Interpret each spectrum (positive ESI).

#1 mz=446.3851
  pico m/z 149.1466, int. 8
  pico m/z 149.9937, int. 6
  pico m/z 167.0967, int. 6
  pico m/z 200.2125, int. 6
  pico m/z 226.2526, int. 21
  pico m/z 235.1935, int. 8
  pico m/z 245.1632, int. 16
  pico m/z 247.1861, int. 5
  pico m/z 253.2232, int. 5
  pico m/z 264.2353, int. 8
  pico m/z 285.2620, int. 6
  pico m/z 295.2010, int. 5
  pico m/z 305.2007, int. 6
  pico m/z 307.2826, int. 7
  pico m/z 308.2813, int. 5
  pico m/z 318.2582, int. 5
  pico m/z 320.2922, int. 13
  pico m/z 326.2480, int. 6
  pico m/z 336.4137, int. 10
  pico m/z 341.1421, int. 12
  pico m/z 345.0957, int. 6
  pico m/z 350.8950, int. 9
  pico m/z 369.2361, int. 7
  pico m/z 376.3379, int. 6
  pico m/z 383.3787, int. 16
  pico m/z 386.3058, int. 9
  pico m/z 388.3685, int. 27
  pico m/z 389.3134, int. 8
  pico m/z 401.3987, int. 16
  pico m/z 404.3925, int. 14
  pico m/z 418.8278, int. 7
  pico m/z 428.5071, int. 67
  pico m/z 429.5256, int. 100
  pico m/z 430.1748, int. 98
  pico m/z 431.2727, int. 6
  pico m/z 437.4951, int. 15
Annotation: Not annotated. RT 28.7 min.

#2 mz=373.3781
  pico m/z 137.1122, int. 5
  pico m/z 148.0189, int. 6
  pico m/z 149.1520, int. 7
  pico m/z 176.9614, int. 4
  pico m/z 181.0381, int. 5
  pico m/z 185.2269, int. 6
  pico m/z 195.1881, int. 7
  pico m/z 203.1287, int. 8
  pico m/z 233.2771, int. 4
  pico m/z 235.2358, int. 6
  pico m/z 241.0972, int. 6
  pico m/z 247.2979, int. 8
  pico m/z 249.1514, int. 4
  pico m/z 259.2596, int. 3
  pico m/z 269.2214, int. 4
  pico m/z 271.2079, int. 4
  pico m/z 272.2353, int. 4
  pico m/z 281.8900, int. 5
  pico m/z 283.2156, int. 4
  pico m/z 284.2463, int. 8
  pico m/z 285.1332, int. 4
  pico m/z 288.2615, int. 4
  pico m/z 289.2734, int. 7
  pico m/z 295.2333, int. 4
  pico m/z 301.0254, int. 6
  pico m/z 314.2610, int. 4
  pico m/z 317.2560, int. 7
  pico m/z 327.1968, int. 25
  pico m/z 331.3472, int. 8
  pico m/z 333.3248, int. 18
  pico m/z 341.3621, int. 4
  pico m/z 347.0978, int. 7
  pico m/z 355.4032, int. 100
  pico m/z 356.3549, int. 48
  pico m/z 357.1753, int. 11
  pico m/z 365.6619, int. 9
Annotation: Unassigned. RT 29.0 min.

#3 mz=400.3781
  pico m/z 311.2942, int. 100 C20H39O2+
  pico m/z 345.1623, int. 2
  pico m/z 400.3784, int. 85 C24H50NO3+ (precursor)
Annotation: The ion is C24H50NO3+. (p = 0.99). RT 30.3 min.

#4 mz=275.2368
  pico m/z 95.0851, int. 3 C7H11+
  pico m/z 107.0858, int. 1
  pico m/z 109.1010, int. 4 C8H13+
  pico m/z 121.1011, int. 3 C9H13+
  pico m/z 123.1167, int. 7 C9H15+
  pico m/z 125.0960, int. 6 C8H13O+
  pico m/z 128.9534, int. 10
  pico m/z 133.1010, int. 2
  pico m/z 135.1169, int. 8 C10H15+
  pico m/z 137.0961, int. 5 C9H13O+
  pico m/z 137.1319, int. 1
  pico m/z 147.1170, int. 5 C11H15+
  pico m/z 149.1323, int. 9 C11H17+
  pico m/z 151.1121, int. 2
  pico m/z 151.1480, int. 11 C11H19+
  pico m/z 161.1325, int. 1
  pico m/z 163.1481, int. 4 C12H19+
  pico m/z 173.1318, int. 1
  pico m/z 175.1479, int. 3 C13H19+
  pico m/z 177.1635, int. 4 C13H21+
  pico m/z 191.1785, int. 1
  pico m/z 201.1641, int. 4 C15H21+
  pico m/z 215.1803, int. 1
  pico m/z 234.9169, int. 1
  pico m/z 257.2262, int. 51 C19H29+
  pico m/z 275.2368, int. 100 C19H31O+ (precursor)
Annotation: Likely formula C19H30O ([M+H]+, ion C19H31O+). (p = 0.81). RT 30.7 min.

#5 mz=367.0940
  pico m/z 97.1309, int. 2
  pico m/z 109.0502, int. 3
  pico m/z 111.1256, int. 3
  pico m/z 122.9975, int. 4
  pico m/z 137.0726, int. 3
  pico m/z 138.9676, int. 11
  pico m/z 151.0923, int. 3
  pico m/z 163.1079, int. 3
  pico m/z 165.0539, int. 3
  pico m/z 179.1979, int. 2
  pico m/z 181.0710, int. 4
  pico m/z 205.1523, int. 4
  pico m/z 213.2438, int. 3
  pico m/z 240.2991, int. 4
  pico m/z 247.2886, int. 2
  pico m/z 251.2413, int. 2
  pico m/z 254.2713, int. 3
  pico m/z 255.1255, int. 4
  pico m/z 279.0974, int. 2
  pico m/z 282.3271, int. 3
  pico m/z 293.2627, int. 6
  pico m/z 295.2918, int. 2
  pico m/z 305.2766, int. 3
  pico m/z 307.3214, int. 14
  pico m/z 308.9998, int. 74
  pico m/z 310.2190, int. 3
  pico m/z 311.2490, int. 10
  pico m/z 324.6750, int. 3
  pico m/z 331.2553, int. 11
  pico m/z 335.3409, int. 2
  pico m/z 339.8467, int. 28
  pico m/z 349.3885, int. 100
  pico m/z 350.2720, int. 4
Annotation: Unassigned. RT 32.0 min.

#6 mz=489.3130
  pico m/z 222.9767, int. 5
  pico m/z 321.1247, int. 18 C17H22O4P+
  pico m/z 377.1875, int. 100 C21H30O4P+
  pico m/z 433.2501, int. 26 C25H38O4P+
  pico m/z 489.3123, int. 4 C29H46O4P+ (precursor)
Annotation: Likely formula C29H45O4P ([M+H]+, ion C29H46O4P+). (p = 0.92). RT 32.4 min.
Possible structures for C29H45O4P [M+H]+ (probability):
  20% bis(2,4-ditert-butylphenyl) methyl phosphate, COP(=O)(Oc1ccc(C(C)(C)C)cc1C(C)(C)C)Oc1ccc(C(C)(C)C)cc1C(C)(C)C
  80% not listed

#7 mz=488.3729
  pico m/z 93.8597, int. 3
  pico m/z 98.0562, int. 3
  pico m/z 109.1011, int. 7 C8H13+
  pico m/z 123.0804, int. 4 C8H11O+
  pico m/z 135.0802, int. 12 C9H11O+
  pico m/z 135.1166, int. 5 C10H15+
  pico m/z 149.0958, int. 4
  pico m/z 149.1315, int. 6 C11H17+
  pico m/z 153.1280, int. 5 C10H17O+
  pico m/z 163.1485, int. 8 C12H19+
  pico m/z 167.0712, int. 4
  pico m/z 173.1331, int. 4
  pico m/z 177.0905, int. 4 C11H13O2+
  pico m/z 181.0863, int. 7 C10H13O3+
  pico m/z 183.7894, int. 3
  pico m/z 187.1482, int. 4
  pico m/z 191.1420, int. 9 C13H19O+
  pico m/z 195.1377, int. 13 C12H19O2+
  pico m/z 205.1586, int. 38 C14H21O+
  pico m/z 209.1536, int. 18 C13H21O2+
  pico m/z 212.2261, int. 2
  pico m/z 215.1434, int. 10 C15H19O+
  pico m/z 222.8706, int. 6
  pico m/z 222.9771, int. 21
  pico m/z 232.8680, int. 4
  pico m/z 233.1534, int. 71 C15H21O2+
  pico m/z 251.1641, int. 100 C15H23O3+
  pico m/z 315.2738, int. 3
  pico m/z 345.2055, int. 20 C21H29O4+
  pico m/z 351.2017, int. 3
  pico m/z 390.9524, int. 3
  pico m/z 428.9952, int. 2
  pico m/z 453.3377, int. 10 C30H45O3+
  pico m/z 471.3453, int. 8 C30H47O4+
  pico m/z 485.2044, int. 4
Annotation: The ion is C30H50NO4+. (p = 0.99). RT 32.5 min.

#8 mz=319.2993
  pico m/z 93.0696, int. 1 C7H9+
  pico m/z 95.0853, int. 14 C7H11+
  pico m/z 97.1009, int. 2 C7H13+
  pico m/z 99.0805, int. 1 C6H11O+
  pico m/z 107.0855, int. 2 C8H11+
  pico m/z 109.1011, int. 12 C8H13+
  pico m/z 111.0808, int. 1
  pico m/z 111.1168, int. 1 C8H15+
  pico m/z 119.0858, int. 1 C9H11+
  pico m/z 121.1011, int. 4 C9H13+
  pico m/z 123.1168, int. 10 C9H15+
  pico m/z 133.1012, int. 1 C10H13+
  pico m/z 135.1171, int. 4 C10H15+
  pico m/z 137.1325, int. 7 C10H17+
  pico m/z 147.1168, int. 2 C11H15+
  pico m/z 149.1324, int. 3 C11H17+
  pico m/z 151.1481, int. 4 C11H19+
  pico m/z 161.1326, int. 1 C12H17+
  pico m/z 163.1477, int. 1 C12H19+
  pico m/z 165.1638, int. 3 C12H21+
  pico m/z 175.1481, int. 1 C13H19+
  pico m/z 177.1632, int. 1 C13H21+
  pico m/z 179.1796, int. 1 C13H23+
  pico m/z 189.1638, int. 1 C14H21+
  pico m/z 191.1784, int. 1 C14H23+
  pico m/z 202.2182, int. 1
  pico m/z 205.1953, int. 1 C15H25+
  pico m/z 207.2102, int. 1 C15H27+
  pico m/z 219.2093, int. 1
  pico m/z 221.1899, int. 1
  pico m/z 235.2053, int. 2 C16H27O+
  pico m/z 249.2216, int. 2
  pico m/z 263.2365, int. 1 C18H31O+
  pico m/z 277.2514, int. 1
  pico m/z 301.2890, int. 13 C22H37+
  pico m/z 319.2992, int. 100 C22H39O+ (precursor)
Annotation: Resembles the [M+H-H2O]+ spectrum of FA 18:2 (m/z 263.2369); the precursor differs by +C4H8. That gives C22H39O+. Likely change: C4H8 more (longer chain). The scaffold is a hypothesis. RT 32.7 min.

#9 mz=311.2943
  pico m/z 93.0691, int. 3
  pico m/z 95.0852, int. 100 C7H11+
  pico m/z 97.1009, int. 26 C7H13+
  pico m/z 99.0805, int. 4
  pico m/z 104.8556, int. 3
  pico m/z 106.8568, int. 3
  pico m/z 109.1011, int. 61 C8H13+
  pico m/z 111.0800, int. 4 C7H11O+
  pico m/z 111.1163, int. 8 C8H15+
  pico m/z 119.1508, int. 2
  pico m/z 121.1011, int. 6 C9H13+
  pico m/z 123.1167, int. 33 C9H15+
  pico m/z 125.1325, int. 4 C9H17+
  pico m/z 135.0439, int. 11
  pico m/z 135.1169, int. 7 C10H15+
  pico m/z 137.1328, int. 19 C10H17+
  pico m/z 141.9301, int. 2
  pico m/z 142.9389, int. 4
  pico m/z 149.1325, int. 6 C11H17+
  pico m/z 151.1489, int. 9 C11H19+
  pico m/z 154.9158, int. 3
  pico m/z 161.0962, int. 17
  pico m/z 164.9566, int. 4
  pico m/z 180.1920, int. 3
  pico m/z 221.2265, int. 4 C16H29+
  pico m/z 239.2371, int. 21 C16H31O+
  pico m/z 252.2073, int. 9
  pico m/z 253.8901, int. 27
  pico m/z 268.2990, int. 4
  pico m/z 271.9001, int. 3
  pico m/z 293.2270, int. 3
  pico m/z 298.8966, int. 2
  pico m/z 311.2915, int. 44 C20H39O2+ (precursor)
Annotation: The ion is C20H39O2+. (p = 0.91). RT 32.8 min.

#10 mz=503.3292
  pico m/z 128.9536, int. 7
  pico m/z 135.1126, int. 2
  pico m/z 151.1119, int. 5 C10H15O+
  pico m/z 181.0574, int. 2
  pico m/z 183.8570, int. 3
  pico m/z 241.0984, int. 5 C12H18O3P+
  pico m/z 291.1147, int. 12 C16H20O3P+
  pico m/z 325.7449, int. 2
  pico m/z 335.1436, int. 4
  pico m/z 347.1771, int. 77 C20H28O3P+
  pico m/z 385.2291, int. 8
  pico m/z 391.2032, int. 100 C22H32O4P+
  pico m/z 403.2395, int. 30 C24H36O3P+
  pico m/z 441.2918, int. 18
  pico m/z 447.2659, int. 89 C26H40O4P+
  pico m/z 459.3027, int. 4 C28H44O3P+
  pico m/z 503.3256, int. 16 C30H48O4P+ (precursor)
Annotation: Likely formula C30H47O4P ([M+H]+, ion C30H48O4P+). Likely class: Benzene and substituted derivatives. (p = 0.95). RT 33.8 min.
Possible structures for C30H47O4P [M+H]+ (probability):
  24% bis(2,4-ditert-butylphenyl) 2-hydroxyethyl phosphite, CC(C)(C)c1ccc(OP(OCCO)Oc2ccc(C(C)(C)C)cc2C(C)(C)C)c(C(C)(C)C)c1
  76% not listed

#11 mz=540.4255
  pico m/z 123.1168, int. 18 C9H15+
  pico m/z 283.2632, int. 9 C18H35O2+
  pico m/z 300.2894, int. 4 C18H38NO2+
  pico m/z 340.3208, int. 100 C21H42NO2+
  pico m/z 366.3360, int. 4 C23H44NO2+
  pico m/z 540.4257, int. 30 C31H58NO6+ (precursor)
Annotation: The ion is C31H58NO6+. (p = 0.99). RT 34.1 min.

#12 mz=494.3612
  pico m/z 155.0105, int. 5 C3H8O5P+
  pico m/z 322.3466, int. 100 C22H44N+
  pico m/z 340.3573, int. 44 C22H46NO+
  pico m/z 420.3238, int. 12 C22H47NO4P+
  pico m/z 476.3492, int. 19 C25H51NO5P+
  pico m/z 494.3608, int. 23 C25H53NO6P+ (precursor)
Annotation: Lipid LPE O-20:1 (C25H52NO6P, [M+H]+); chains and positions are not fixed. (p = 0.91). RT 34.4 min.

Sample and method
Sample origin: Homo sapiens
Instrument: LTQ Orbitrap Velos
Treatment: mock infection (no virus)
Material: primary lung fibroblasts
Time: 36 h
Method: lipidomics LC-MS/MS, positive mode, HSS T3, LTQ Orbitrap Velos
Data set: Primary human fibroblasts lipidome response to an icMERS coronavirus
Tags: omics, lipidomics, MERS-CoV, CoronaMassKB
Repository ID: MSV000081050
